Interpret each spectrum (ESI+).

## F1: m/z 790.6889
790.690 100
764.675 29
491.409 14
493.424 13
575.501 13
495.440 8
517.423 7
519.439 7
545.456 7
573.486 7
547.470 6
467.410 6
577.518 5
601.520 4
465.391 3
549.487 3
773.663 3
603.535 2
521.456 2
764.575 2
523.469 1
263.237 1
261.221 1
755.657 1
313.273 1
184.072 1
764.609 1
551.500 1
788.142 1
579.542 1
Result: Ion formula C49H92NO6+; adduct and structure open. Class: Glycerolipids. (p = 1.00). tR 582 s.

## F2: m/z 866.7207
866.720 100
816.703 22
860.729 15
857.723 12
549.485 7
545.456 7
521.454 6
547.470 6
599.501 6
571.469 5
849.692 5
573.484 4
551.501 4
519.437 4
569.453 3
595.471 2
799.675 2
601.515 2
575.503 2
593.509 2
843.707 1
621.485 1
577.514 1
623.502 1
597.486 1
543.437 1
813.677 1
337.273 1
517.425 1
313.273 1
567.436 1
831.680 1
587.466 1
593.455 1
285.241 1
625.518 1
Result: Ion formula C55H96NO6+; adduct and structure open. Class: Glycerolipids. (p = 0.98). tR 585 s.

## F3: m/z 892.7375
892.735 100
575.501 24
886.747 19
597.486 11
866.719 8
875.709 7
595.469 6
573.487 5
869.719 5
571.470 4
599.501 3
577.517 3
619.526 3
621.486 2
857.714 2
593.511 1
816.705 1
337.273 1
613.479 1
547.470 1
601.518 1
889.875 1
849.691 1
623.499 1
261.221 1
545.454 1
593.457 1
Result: Ion formula C57H98NO6+; adduct and structure open. (p = 0.99). tR 586 s.

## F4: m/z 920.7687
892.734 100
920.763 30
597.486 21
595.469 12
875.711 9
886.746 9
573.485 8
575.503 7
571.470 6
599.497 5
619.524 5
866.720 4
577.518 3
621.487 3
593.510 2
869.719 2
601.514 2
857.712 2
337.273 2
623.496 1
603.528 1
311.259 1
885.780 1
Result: Ion formula C59H102NO6+; adduct and structure open. Class: Glycerolipids. (p = 1.00). tR 586 s.

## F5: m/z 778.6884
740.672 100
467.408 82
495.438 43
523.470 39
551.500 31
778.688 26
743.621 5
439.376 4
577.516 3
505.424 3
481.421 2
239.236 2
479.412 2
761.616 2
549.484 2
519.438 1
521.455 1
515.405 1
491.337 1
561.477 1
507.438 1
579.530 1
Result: Fragment formulas: 740.672 C45H90NO6+, 551.500 C35H67O4+, 523.470 C33H63O4+, 495.438 C31H59O4+, 467.408 C29H55O4+, 439.376 C27H51O4+. Ion formula C48H92NO6+; adduct and structure open. Class: Glycerolipids. (p = 0.93). tR 588 s.

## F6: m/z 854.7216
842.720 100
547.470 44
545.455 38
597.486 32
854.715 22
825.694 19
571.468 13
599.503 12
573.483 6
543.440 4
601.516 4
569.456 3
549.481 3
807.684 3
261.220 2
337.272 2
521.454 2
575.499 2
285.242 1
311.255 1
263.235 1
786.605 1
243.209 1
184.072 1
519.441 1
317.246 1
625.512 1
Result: Fragment formulas: 597.486 C39H65O4+, 547.470 C35H63O4+, 545.455 C35H61O4+. Ion formula C54H96NO6+; adduct and structure open. Class: Glycerolipids. (p = 0.99). tR 588 s.

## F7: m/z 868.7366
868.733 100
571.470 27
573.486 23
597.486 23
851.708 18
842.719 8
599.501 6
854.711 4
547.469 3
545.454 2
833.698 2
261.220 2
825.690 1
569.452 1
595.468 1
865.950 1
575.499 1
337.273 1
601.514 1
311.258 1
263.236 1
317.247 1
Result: Ion formula C55H98NO6+; adduct and structure open. Class: Glycerolipids. (p = 1.00). tR 588 s.

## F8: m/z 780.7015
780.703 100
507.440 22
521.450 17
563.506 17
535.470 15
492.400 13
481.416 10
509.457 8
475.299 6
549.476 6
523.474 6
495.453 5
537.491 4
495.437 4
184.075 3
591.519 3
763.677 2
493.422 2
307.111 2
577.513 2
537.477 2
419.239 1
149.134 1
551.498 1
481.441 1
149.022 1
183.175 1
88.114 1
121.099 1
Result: Fragment formulas: 563.506 C36H67O4+, 537.491 C34H65O4+, 535.470 C34H63O4+, 523.474 C33H63O4+, 509.457 C32H61O4+, 507.440 C32H59O4+. Ion formula C48H94NO6+; adduct and structure open. Class: Glycerolipids. (p = 1.00). tR 600 s.

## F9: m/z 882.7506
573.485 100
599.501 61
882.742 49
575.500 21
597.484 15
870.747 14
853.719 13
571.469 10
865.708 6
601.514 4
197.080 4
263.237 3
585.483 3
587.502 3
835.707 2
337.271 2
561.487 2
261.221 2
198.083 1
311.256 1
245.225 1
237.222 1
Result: [M+NH4]+ of TG 53:6, C56H96O6 (rule-based lipid annotation). tR 601 s.

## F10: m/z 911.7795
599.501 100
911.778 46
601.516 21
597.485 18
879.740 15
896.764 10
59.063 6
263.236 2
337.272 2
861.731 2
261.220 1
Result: Ion formula C57H103N2O6+; adduct and structure open. Another ion of the same compound would help confirm this. (p = 0.95). tR 604 s.

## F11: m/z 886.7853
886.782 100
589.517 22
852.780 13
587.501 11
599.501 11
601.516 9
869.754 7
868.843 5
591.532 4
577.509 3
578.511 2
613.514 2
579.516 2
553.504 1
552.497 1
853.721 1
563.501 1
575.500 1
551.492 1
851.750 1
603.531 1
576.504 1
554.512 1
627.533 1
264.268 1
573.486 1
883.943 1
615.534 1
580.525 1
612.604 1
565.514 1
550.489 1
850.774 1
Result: Fragment formulas: 601.516 C39H69O4+, 599.501 C39H67O4+, 589.517 C38H69O4+, 587.501 C38H67O4+. Ion formula C56H104NO6+; adduct and structure open. Class: Glycerolipids. (p = 1.00). tR 624 s.

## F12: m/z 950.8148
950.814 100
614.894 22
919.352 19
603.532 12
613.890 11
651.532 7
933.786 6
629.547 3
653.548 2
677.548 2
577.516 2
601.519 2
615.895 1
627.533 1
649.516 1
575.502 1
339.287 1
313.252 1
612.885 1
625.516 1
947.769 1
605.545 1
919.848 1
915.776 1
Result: [M+NH4]+ of TG 58:7, C61H104O6 (rule-based lipid annotation). tR 629 s.

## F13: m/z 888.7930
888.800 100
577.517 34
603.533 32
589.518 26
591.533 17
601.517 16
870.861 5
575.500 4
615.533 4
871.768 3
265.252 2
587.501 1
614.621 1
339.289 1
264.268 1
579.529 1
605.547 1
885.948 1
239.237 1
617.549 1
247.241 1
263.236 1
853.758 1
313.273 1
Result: Assigned ions: 603.533 C39H71O4+, 577.517 C37H69O4+. Ion formula C56H106NO6+; adduct and structure open. (p = 1.00). tR 637 s.

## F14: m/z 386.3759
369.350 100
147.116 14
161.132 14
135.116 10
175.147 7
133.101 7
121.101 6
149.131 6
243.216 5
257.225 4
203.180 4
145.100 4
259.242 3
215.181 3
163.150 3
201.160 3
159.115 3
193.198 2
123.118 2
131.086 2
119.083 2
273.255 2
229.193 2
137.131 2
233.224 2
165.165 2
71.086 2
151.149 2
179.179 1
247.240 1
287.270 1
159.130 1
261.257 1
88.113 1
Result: Ion formula C27H48N+; adduct and structure open. Class: Steroids and steroid derivatives. (p = 1.00). tR 672 s.

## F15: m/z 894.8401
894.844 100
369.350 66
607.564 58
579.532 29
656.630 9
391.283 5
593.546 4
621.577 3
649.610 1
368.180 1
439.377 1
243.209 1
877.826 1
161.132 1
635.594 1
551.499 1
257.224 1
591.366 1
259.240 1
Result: Likely formula C56H108O6 ([M+NH4]+, ion C56H112NO6+). Class: Glycerolipids. (p = 0.97). tR 673 s.

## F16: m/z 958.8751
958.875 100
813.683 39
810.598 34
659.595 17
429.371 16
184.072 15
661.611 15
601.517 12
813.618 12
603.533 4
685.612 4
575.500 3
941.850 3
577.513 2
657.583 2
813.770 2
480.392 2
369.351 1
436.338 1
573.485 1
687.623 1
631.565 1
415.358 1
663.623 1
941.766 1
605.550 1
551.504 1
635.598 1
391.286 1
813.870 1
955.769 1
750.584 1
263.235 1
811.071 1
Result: Fragments: 661.611 C43H81O4+, 659.595 C43H79O4+, 601.517 C39H69O4+, 429.371 C29H49O2+. Level 3: TG 58:3 | C61H112O6 | [M+NH4]+. tR 676 s.

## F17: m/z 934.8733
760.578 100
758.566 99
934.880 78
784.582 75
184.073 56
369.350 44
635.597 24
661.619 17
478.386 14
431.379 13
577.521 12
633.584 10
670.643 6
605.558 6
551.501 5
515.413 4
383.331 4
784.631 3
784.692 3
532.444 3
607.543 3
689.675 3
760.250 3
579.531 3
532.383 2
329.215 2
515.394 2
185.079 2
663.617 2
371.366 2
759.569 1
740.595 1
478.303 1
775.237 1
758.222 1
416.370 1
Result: [M+NH4]+ of TG 56:1, C59H112O6 (rule-based lipid annotation). Sum composition; the individual chains are not resolved. tR 683 s.

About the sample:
Run type: pooled QC
Data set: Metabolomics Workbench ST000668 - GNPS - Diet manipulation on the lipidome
